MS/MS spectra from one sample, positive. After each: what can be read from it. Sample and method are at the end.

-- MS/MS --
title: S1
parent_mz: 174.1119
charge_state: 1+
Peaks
- [86.0963,999] = C5H12N+ (C3H4O3 lost)
- [112.0280,295]
- [128.1069,781] = C7H14NO+ (CH2O2 lost)
- [132.1018,264] = C6H14NO2+ (C2H2O lost)
- [146.0600,65]
- [150.0142,71]
Annotation: C8H16NO3+; most likely C8H15NO3 as [M+H]+. No structure assigned. Class: Carboxylic acids and derivatives. Elutes at 199 s.
Ranked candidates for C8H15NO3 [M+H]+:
  N-acetyl-l-leucine, CC(=O)NC(CC(C)C)C(=O)O (0.19)
  N-Acetyl-allo-isoleucine, CCC(C)C(NC(C)=O)C(=O)O (0.12)
  N-acetyl-d-norleucine, CCCCC(NC(C)=O)C(=O)O (0.10)
  not listed (0.59)

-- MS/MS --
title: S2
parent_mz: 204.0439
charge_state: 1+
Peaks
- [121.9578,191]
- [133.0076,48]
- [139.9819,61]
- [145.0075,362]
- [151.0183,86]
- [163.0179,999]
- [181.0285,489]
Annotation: No annotation. Elutes at 206 s.

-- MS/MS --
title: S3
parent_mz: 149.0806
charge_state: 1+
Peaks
- [57.0338,999] = C3H5O+ (C3H8O3 lost)
- [75.0440,891] = C3H7O2+ (C3H6O2 lost)
- [84.0149,455]
- [87.0441,312] = C4H7O2+ (C2H6O2 lost)
- [93.0203,202]
- [97.0075,473]
- [121.0284,155]
- [130.0077,211]
- [131.0702,232] = C6H11O3+ (H2O lost)
- [149.0818,217] = C6H13O4+ precursor
Annotation: Composition C6H13O4+; not identified further. Elutes at 174 s.

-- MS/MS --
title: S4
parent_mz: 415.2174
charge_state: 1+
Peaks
- [86.0600,47] = C4H8NO+
- [86.0964,278] = C5H12N+
- [132.0654,174] = C5H10NO3+
- [143.0813,91] = C6H11N2O2+
- [171.0763,999] = C7H11N2O3+
- [256.1649,82] = C12H22N3O3+
- [284.1600,190] = C13H22N3O4+
Annotation: C18H31N4O7+; most likely C18H30N4O7 as [M+H]+. No structure assigned. Class: Carboxylic acids and derivatives. Elutes at 155 s.
Ranked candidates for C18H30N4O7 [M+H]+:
  CC(C)CC(NC(=O)CNC(=O)C1CC(O)CN1)C(=O)N1CC(O)CC1C(=O)O (in silico) (0.07)
  CC(=O)NC(C)C(=O)NCC(=O)NC(CC(C)C)C(=O)N1CC(O)CC1C(=O)O (in silico) (0.03)
  not listed (0.90)

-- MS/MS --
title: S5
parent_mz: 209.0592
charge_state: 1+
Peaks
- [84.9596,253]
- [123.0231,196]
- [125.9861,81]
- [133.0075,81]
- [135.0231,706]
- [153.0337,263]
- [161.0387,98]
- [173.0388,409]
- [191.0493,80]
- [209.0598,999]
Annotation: Level 4: C14H9O2+. Elutes at 203 s.

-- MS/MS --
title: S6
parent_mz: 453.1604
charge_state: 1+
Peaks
- [70.0288,390] = C3H4NO+
- [120.0807,843] = C8H10N+
- [127.0502,300] = C5H7N2O2+
- [145.0607,403] = C5H9N2O3+
- [166.0862,997] = C9H12NO2+
- [173.0556,999] = C6H9N2O4+
- [198.0871,200] = C8H12N3O3+
- [235.1075,697] = C12H15N2O3+
- [281.1128,480] = C13H17N2O5+
- [288.0820,302] = C10H14N3O7+
Annotation: C19H25N4O9+; most likely C19H24N4O9 as [M+H]+. No structure assigned. Class: Polypeptides. Elutes at 165 s.
Ranked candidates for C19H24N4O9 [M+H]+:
  NC(CC(=O)O)C(=O)NCC(=O)NC(CC(=O)O)C(=O)NC(Cc1ccccc1)C(=O)O (in silico) (0.13)
  NC(CC(=O)O)C(=O)NCC(=O)NC(CC(=O)NC(Cc1ccccc1)C(=O)O)C(=O)O (in silico) (0.03)
  not listed (0.84)

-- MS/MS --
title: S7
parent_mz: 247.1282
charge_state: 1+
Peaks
- [70.0288,318] = C3H4NO+
- [74.0236,115] = C2H4NO2+
- [86.0963,999] = C5H12N+
- [88.0392,64] = C3H6NO2+
- [99.0439,42] = C5H7O2+
- [132.1018,462] = C6H14NO2+
- [155.1177,109] = C8H15N2O+ (C2H4O4 lost)
- [184.0971,45] = C9H14NO3+ (CH5NO2 lost)
- [201.1231,664] = C9H17N2O3+ (CH2O2 lost)
- [247.1290,62] = C10H19N2O5+ precursor
Annotation: Composition C10H19N2O5+; not identified further. Elutes at 157 s.

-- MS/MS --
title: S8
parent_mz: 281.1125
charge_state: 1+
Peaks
- [70.0288,310] = C3H4NO+
- [74.0236,68] = C2H4NO2+
- [120.0807,999] = C8H10N+
- [166.0862,506] = C9H12NO2+
- [189.1020,68] = C11H13N2O+ (C2H4O4 lost)
- [218.0807,56] = C12H12NO3+ (CH5NO2 lost)
- [235.1074,351] = C12H15N2O3+ (CH2O2 lost)
Annotation: Composition C13H17N2O5+; not identified further. May be an in-source fragment. Elutes at 167 s.

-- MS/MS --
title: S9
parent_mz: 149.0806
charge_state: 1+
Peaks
- [57.0338,999] = C3H5O+ (C3H8O3 lost)
- [59.0493,126] = C3H7O+ (C3H6O3 lost)
- [75.0441,911] = C3H7O2+ (C3H6O2 lost)
- [84.0150,189]
- [87.0441,331] = C4H7O2+ (C2H6O2 lost)
- [93.0205,140]
- [97.0076,223]
- [130.0078,140]
- [131.0704,185] = C6H11O3+ (H2O lost)
- [149.0818,172] = C6H13O4+ precursor
Annotation: Composition C6H13O4+; not identified further. Elutes at 167 s.

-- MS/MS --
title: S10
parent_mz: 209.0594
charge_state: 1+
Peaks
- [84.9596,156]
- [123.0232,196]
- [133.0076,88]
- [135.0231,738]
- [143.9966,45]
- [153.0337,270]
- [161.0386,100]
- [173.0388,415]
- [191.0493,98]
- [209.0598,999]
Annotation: Precursor ion composition C14H9O2+; no structure assigned. Elutes at 180 s.

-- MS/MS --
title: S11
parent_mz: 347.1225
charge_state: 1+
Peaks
- [72.0808,448] = C4H10N+
- [86.0963,357] = C5H12N+
- [182.0810,280] = C9H12NO3+
- [201.1231,501]
- [226.0859,260] = C14H12NO2+
- [268.0965,355] = C16H14NO3+ (CH5NO3 lost)
- [269.0919,319] = C15H13N2O3+ (C2H6O3 lost)
- [287.1023,694] = C15H15N2O4+ (C2H4O2 lost)
- [301.1180,581] = C16H17N2O4+ (CH2O2 lost)
- [347.1238,999] = C17H19N2O6+ precursor
Annotation: C17H19N2O6+; most likely C17H18N2O6 as [M+H]+. No structure assigned. Elutes at 179 s.
Ranked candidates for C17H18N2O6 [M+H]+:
  O=Cc1cc(CCC(=O)O)c(Cc2[nH]c(C=O)cc2CCC(=O)O)[nH]1 (0.20)
  not listed (0.80)

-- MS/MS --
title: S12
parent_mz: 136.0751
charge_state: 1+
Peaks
- [60.0446,27] = C2H6NO+ (C6H4 lost)
- [71.0291,57]
- [91.0542,345] = C7H7+ (CH3NO lost)
- [93.0699,65] = C7H9+ (HNCO lost)
- [95.0488,30] = C6H7O+ (C2H3N lost)
- [107.0856,105]
- [108.0806,29] = C7H10N+ (CO lost)
- [109.0649,27] = C7H9O+ (HCN lost)
- [113.9636,131]
- [136.0757,999] = C8H10NO+ precursor
Annotation: Composition C8H10NO+; not identified further. Elutes at 224 s.

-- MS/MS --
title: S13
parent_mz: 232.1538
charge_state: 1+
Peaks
- [60.0810,133] = C3H10N+
- [85.0284,999] = C4H5O2+
- [86.0963,109]
- [173.0807,205] = C8H13O4+ (C3H9N lost)
- [232.1541,345] = C11H22NO4+ precursor
Annotation: C11H22NO4, seen as [M]+: CAR 4:0. Belongs to acylcarnitine. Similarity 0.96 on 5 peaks. Elutes at 152 s.

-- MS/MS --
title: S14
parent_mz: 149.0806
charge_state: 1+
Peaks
- [57.0338,999] = C3H5O+ (C3H8O3 lost)
- [59.0494,111] = C3H7O+ (C3H6O3 lost)
- [75.0440,948] = C3H7O2+ (C3H6O2 lost)
- [84.0151,109]
- [87.0441,281] = C4H7O2+ (C2H6O2 lost)
- [97.0076,235]
- [120.0236,93]
- [130.0077,153]
- [131.0701,183] = C6H11O3+ (H2O lost)
- [149.0810,173] = C6H13O4+ precursor
Annotation: Composition C6H13O4+; not identified further. Elutes at 153 s.

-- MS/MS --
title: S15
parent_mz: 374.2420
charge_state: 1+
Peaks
- [86.0966,53] = C5H12N+
- [110.0713,146] = C5H8N3+
- [156.0766,666] = C6H10N3O2+
- [210.1591,45] = C11H20N3O+
- [219.1740,999] = C15H23O+
- [223.1329,111] = C13H19O3+
Annotation: C21H32N3O3+; most likely C21H31N3O3 as [M+H]+. No structure assigned. Class: Carboxylic acids and derivatives. Elutes at 230 s.
Ranked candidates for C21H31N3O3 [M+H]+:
  CC(C)(C)c1cc(CNC(Cc2cnc[nH]2)C(=O)O)cc(C(C)(C)C)c1O (in silico) (0.20)
  not listed (0.80)

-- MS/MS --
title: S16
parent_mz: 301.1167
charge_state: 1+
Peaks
- [116.0708,75] = C5H10NO2+
- [180.1017,157] = C10H14NO2+
- [226.0736,177] = C13H10N2O2+•
- [229.0970,184] = C13H13N2O2+ (C3H4O2 lost)
- [240.0891,86]
- [241.0968,999] = C14H13N2O2+ (C2H4O2 lost)
- [255.1125,437] = C15H15N2O2+ (CH2O2 lost)
- [256.0966,84] = C15H14NO3+ (CH3NO lost)
- [283.1075,340] = C16H15N2O3+ (H2O lost)
- [301.1204,57] = C16H17N2O4+ precursor
Annotation: C16H17N2O4+; most likely C16H16N2O4 as [M+H]+. No structure assigned. Elutes at 217 s.
Ranked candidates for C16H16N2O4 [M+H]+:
  C=CC1=C(C)C(=CC2=NC(=O)C(CCC(=O)O)=C2C)NC1=O (0.10)
  not listed (0.90)

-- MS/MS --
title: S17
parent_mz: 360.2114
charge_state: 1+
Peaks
- [72.0807,118] = C4H10N+
- [86.0964,999] = C5H12N+
- [102.0548,59] = C4H8NO2+
- [132.1020,65]
- [183.1128,101] = C9H15N2O2+
- [201.1232,270] = C9H17N2O3+
- [215.1389,209] = C10H19N2O3+
- [229.1180,202] = C10H17N2O4+
- [243.1337,80] = C11H19N2O4+
- [247.1295,92] = C10H19N2O5+
Annotation: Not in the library, but it fragments like Leu-Glu (CC(C)CC(N)C(=O)NC(CCC(=O)O)C(=O)O) offset by +99.0684 = +C5H9NO. So [M+H]+ of C16H29N3O6. The formula is firmer than the structure. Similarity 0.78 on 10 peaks. Elutes at 180 s.

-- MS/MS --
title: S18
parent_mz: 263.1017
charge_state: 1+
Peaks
- [70.0651,76] = C4H8N+
- [116.0705,793] = C5H10NO2+
- [120.0807,632] = C8H10N+
- [130.0650,54] = C9H8N+
- [157.0759,999] = C10H9N2+
- [158.0600,74] = C10H8NO+
- [175.0865,523] = C10H11N2O+ (C3H4O3 lost)
- [203.0811,229] = C11H11N2O2+ (C2H4O2 lost)
- [217.0967,55] = C12H13N2O2+ (CH2O2 lost)
- [221.0918,289] = C11H13N2O3+ (C2H2O lost)
Annotation: Composition C13H15N2O4+; not identified further. Elutes at 183 s.

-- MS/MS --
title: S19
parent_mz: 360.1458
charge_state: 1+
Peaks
- [126.0219,244] = C2H8NO3S+
- [135.0804,268] = C9H11O+
- [147.0804,164] = C10H11O+
- [175.1116,701] = C12H15O+
- [189.1272,999] = C13H17O+
- [191.1428,269] = C13H19O+
- [207.1376,167] = C13H19O2+
- [217.1220,604] = C14H17O2+
- [286.0741,171] = C12H16NO5S+ (C4H10O lost)
- [342.1364,372] = C16H24NO5S+ (H2O lost)
Annotation: Composition C16H26NO6S+; not identified further. Elutes at 211 s.

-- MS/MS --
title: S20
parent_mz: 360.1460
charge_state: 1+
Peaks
- [135.0803,999] = C9H11O+
- [179.1430,270] = C12H19O+
- [189.1272,212] = C13H17O+
- [191.1428,362] = C13H19O+
- [209.1533,799] = C13H21O2+
- [217.1216,200] = C14H17O2+
- [235.1326,460] = C14H19O3+
- [286.0742,155] = C12H16NO5S+ (C4H10O lost)
- [318.1366,163] = C14H24NO5S+ (C2H2O lost)
- [342.1360,147] = C16H24NO5S+ (H2O lost)
Annotation: Composition C16H26NO6S+; not identified further. Elutes at 187 s.

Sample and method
Species: Ursus arctos
MS platform: Q Exactive
Method: LC-MS/MS, Q Exactive, DDA
Extract: 50% methanol
Material: feces
Project: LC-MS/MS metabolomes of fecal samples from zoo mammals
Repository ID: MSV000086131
